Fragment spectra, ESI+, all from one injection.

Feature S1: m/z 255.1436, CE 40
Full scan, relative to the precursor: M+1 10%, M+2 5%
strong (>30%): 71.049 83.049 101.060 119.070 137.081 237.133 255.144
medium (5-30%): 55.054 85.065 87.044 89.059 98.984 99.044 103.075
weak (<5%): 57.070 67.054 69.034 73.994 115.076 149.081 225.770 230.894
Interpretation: Ion C10H23O7+, likely [M+H]+ of C10H22O7; structure open. (p = 0.98). RT 4.8 min.
Fragment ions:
  m/z 255.144 C10H23O7+ (precursor)
  m/z 237.133 C10H21O6+
  m/z 137.081 C5H13O4+
  m/z 119.070 C5H11O3+
  m/z 103.075 C5H11O2+
  m/z 101.060 C5H9O2+
  m/z 99.044 C5H7O2+
  m/z 89.059 C4H9O2+
  m/z 87.044 C4H7O2+
  m/z 85.065 C5H9O+
  m/z 83.049 C5H7O+
  m/z 71.049 C4H7O+
  m/z 69.034 C4H5O+
  m/z 55.054 C4H7+
Structure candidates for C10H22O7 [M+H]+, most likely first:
  Dipentaerythritol, OCC(CO)(CO)COCC(CO)(CO)CO (0.46)
  none of these (0.54)

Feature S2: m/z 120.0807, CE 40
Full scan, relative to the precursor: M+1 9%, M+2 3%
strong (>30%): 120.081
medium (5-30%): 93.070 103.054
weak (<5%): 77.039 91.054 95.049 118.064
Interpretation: Composition C8H10N+; not identified further. (p = 1.00). RT 5.2 min.
Fragment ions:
  m/z 120.081 C8H10N+ (precursor)
  m/z 103.054 C8H7+
  m/z 93.070 C7H9+
  m/z 91.054 C7H7+
  m/z 77.039 C6H5+

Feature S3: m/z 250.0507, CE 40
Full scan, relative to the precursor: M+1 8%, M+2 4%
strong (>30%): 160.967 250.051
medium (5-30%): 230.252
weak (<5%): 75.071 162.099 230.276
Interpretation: Not annotated. RT 4.9 min.

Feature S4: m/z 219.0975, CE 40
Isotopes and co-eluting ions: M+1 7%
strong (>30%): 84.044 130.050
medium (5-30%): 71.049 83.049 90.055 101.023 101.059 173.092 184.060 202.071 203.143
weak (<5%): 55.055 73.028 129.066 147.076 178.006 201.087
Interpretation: Ion C8H15N2O5+, likely [M+H]+ of C8H14N2O5; structure open. (p = 0.96). RT 5.4 min.
Fragment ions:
  m/z 202.071 C8H12NO5+
  m/z 184.060 C8H10NO4+
  m/z 173.092 C7H13N2O3+
  m/z 130.050 C5H8NO3+
  m/z 101.059 C5H9O2+
  m/z 101.023 C4H5O3+
  m/z 90.055 C3H8NO2+
  m/z 84.044 C4H6NO+
  m/z 83.049 C5H7O+
  m/z 71.049 C4H7O+
Structure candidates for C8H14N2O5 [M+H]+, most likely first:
  N-lactoylglutamine, CC(O)C(=O)NC(CCC(N)=O)C(=O)O (0.49)
  none of these (0.51)

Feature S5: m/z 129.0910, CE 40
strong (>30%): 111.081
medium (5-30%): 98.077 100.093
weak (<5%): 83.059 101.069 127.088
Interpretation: Ion C7H13O2+, likely [M+H]+ of C7H12O2; structure open. (p = 0.98). RT 5.2 min.
Fragment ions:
  m/z 111.081 C7H11O+
Structure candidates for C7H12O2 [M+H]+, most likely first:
  5-propyloxolan-2-one, CCCC1CCC(=O)O1 (0.12)
  4-Heptenoic acid, CCC=CCCC(=O)O (0.10)
  Cyclohexanecarboxylic acid, O=C(O)C1CCCCC1 (0.06)
  2,6-Heptanedione, CC(=O)CCCC(C)=O (0.06)
  none of these (0.66)

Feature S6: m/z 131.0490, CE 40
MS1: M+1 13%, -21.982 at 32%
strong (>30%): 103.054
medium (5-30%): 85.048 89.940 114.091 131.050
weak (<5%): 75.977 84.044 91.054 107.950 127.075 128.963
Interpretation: Composition C9H7O+; not identified further. This ion alone may not settle the call. (p = 0.98). RT 5.2 min.
Fragment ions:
  m/z 131.050 C9H7O+ (precursor)
  m/z 103.054 C8H7+

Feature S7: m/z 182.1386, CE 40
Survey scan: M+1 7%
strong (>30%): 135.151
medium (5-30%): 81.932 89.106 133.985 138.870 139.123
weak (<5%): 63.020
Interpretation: No annotation. RT 4.7 min.

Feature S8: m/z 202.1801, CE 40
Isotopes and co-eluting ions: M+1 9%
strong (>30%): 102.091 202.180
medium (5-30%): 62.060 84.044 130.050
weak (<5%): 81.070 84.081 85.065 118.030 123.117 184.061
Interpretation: [M+H]+ of C11H23NO2. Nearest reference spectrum 4-Hydroxy-1-(2-hydroxyethyl)-2,2,6,6-tetramethylpiperidine, CC1(C)CC(O)CC(C)(C)N1CCO; the fit is partial, so an isomer is as likely. RT 5.4 min.
Fragment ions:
  m/z 202.180 C11H24NO2+ (precursor)
  m/z 123.117 C9H15+
  m/z 102.091 C5H12NO+
  m/z 85.065 C5H9O+
  m/z 84.081 C5H10N+
  m/z 81.070 C6H9+
  m/z 62.060 C2H8NO+

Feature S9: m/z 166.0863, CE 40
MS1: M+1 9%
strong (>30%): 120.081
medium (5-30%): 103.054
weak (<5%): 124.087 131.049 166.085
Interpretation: Composition C9H12NO2+; not identified further. Likely class: Carboxylic acids and derivatives. (p = 1.00). RT 5.1 min.
Fragment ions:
  m/z 166.085 C9H12NO2+ (precursor)
  m/z 120.081 C8H10N+
  m/z 103.054 C8H7+

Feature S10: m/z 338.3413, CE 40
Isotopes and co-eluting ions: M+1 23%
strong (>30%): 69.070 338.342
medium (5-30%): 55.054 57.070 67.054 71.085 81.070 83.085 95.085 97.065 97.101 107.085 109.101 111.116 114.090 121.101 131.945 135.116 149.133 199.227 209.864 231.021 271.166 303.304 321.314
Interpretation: Level 3: C22H43NO | [M+H]+ | FA 22:1 amide or isomer. RT 5.3 min.
Fragment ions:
  m/z 338.342 C22H44NO+ (precursor)
  m/z 321.314 C22H41O+
  m/z 303.304 C22H39+
  m/z 149.133 C11H17+
  m/z 135.116 C10H15+
  m/z 121.101 C9H13+
  m/z 114.090 C6H12NO+
  m/z 111.116 C8H15+
  m/z 109.101 C8H13+
  m/z 107.085 C8H11+
  m/z 97.101 C7H13+
  m/z 95.085 C7H11+
  m/z 83.085 C6H11+
  m/z 81.070 C6H9+
  m/z 71.085 C5H11+
  m/z 69.070 C5H9+
  m/z 57.070 C4H9+
  m/z 55.054 C4H7+

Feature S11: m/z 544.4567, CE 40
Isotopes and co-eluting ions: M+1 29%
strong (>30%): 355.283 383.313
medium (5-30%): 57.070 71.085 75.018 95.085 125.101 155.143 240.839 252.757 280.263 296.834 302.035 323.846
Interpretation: Ion C31H62NO6+, likely [M+NH4]+ of C31H58O6; structure open. (p = 0.95). RT 4.8 min.
Fragment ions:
  m/z 355.283 C21H39O4+
  m/z 280.263 C18H34NO+
  m/z 155.143 C10H19O+
  m/z 95.085 C7H11+
  m/z 71.085 C5H11+
  m/z 57.070 C4H9+

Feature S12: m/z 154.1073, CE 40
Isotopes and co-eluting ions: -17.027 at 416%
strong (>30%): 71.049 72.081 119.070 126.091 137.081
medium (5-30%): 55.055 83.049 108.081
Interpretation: Composition C5H16NO4+; not identified further. (p = 1.00). RT 5.4 min.
Fragment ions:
  m/z 137.081 C5H13O4+
  m/z 119.070 C5H11O3+
  m/z 83.049 C5H7O+
  m/z 71.049 C4H7O+
  m/z 55.055 C4H7+

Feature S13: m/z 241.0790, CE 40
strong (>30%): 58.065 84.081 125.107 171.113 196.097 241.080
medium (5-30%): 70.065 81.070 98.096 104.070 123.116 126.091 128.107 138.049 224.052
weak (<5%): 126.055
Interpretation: Ion C8H14N2NaO5+, likely [M+Na]+ of C8H14N2O5; structure open. This ion alone may not settle the call. (p = 0.91). RT 5.2 min.
Fragment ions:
  m/z 241.080 C8H14N2NaO5+ (precursor)
  m/z 224.052 C8H11NNaO5+
  m/z 128.107 C7H14NO+
  m/z 126.091 C7H12NO+
  m/z 126.055 C6H8NO2+
  m/z 104.070 C4H10NO2+
  m/z 98.096 C6H12N+
  m/z 84.081 C5H10N+
  m/z 81.070 C6H9+
  m/z 70.065 C4H8N+
  m/z 58.065 C3H8N+

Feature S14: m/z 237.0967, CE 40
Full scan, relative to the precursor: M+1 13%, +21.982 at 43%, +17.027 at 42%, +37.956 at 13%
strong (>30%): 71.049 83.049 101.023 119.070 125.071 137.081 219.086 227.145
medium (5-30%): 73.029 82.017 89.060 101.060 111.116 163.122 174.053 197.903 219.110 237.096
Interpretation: Ion C9H17O7+, likely [M+H]+ of C9H16O7; structure open. (p = 0.98). RT 5.5 min.
Fragment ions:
  m/z 237.096 C9H17O7+ (precursor)
  m/z 219.086 C9H15O6+
  m/z 137.081 C5H13O4+
  m/z 119.070 C5H11O3+
  m/z 101.060 C5H9O2+
  m/z 101.023 C4H5O3+
  m/z 89.060 C4H9O2+
  m/z 83.049 C5H7O+
  m/z 73.029 C3H5O2+
  m/z 71.049 C4H7O+
Structure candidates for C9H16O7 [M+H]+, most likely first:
  O=C(O)CCC(=O)OCC(CO)(CO)CO (0.44)
  CC(C(=O)O)=C(O)OCC(CO)(CO)CO (0.04)
  none of these (0.52)

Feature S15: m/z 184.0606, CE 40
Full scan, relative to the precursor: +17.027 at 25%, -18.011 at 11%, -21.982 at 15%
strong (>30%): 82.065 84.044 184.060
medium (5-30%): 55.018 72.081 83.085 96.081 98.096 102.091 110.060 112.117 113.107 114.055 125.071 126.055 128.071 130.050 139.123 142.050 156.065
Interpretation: Composition C8H10NO4+; not identified further. Possibly formed in the source. (p = 0.99). RT 5.4 min.
Fragment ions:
  m/z 184.060 C8H10NO4+ (precursor)
  m/z 156.065 C7H10NO3+
  m/z 142.050 C6H8NO3+
  m/z 130.050 C5H8NO3+
  m/z 128.071 C6H10NO2+
  m/z 126.055 C6H8NO2+
  m/z 114.055 C5H8NO2+
  m/z 110.060 C6H8NO+
  m/z 96.081 C6H10N+
  m/z 84.044 C4H6NO+
  m/z 82.065 C5H8N+
  m/z 55.018 C3H3O+

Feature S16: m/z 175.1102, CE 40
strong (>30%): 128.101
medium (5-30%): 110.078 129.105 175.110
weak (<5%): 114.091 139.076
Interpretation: Unassigned. RT 5.3 min.

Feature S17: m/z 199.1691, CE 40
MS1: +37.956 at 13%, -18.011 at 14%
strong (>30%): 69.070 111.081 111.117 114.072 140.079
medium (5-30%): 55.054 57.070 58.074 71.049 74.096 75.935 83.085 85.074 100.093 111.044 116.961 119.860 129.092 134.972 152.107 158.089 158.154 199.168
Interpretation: Composition C12H23O2+; not identified further. (p = 0.96). RT 5.2 min.
Fragment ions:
  m/z 199.168 C12H23O2+ (precursor)
  m/z 111.117 C8H15+
  m/z 111.081 C7H11O+
  m/z 83.085 C6H11+
  m/z 71.049 C4H7O+
  m/z 69.070 C5H9+
  m/z 57.070 C4H9+
  m/z 55.054 C4H7+

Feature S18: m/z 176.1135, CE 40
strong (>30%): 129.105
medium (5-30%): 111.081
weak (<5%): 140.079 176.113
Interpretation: Not annotated. RT 5.0 min.

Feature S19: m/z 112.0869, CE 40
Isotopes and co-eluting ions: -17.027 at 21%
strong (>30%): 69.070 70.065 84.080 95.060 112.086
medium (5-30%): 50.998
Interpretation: Composition C5H10N3+; not identified further. (p = 1.00). RT 4.8 min.
Fragment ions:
  m/z 112.086 C5H10N3+ (precursor)
  m/z 95.060 C5H7N2+
  m/z 70.065 C4H8N+

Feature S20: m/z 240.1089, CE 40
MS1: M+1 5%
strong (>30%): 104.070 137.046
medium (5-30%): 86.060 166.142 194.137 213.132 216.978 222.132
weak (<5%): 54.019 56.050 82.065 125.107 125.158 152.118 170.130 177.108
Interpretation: Ion C9H14N5O3+, likely [M+H]+ of C9H13N5O3; structure open. Likely class: Imidazopyrimidines. (p = 0.94). RT 5.1 min.
Fragment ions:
  m/z 137.046 C5H5N4O+
  m/z 125.107 C7H13N2+
  m/z 104.070 C4H10NO2+
  m/z 86.060 C4H8NO+

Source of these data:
Mass spectrometer: Thermo Q Exactive HF-X Orbitrap
This injection: method: data-dependent MS/MS, positive mode; run type: pooled QC; material: Brain; chromatography: HILIC; SeQuant ZIC- pHILIC (150 x 2.1mm,5um)
Study: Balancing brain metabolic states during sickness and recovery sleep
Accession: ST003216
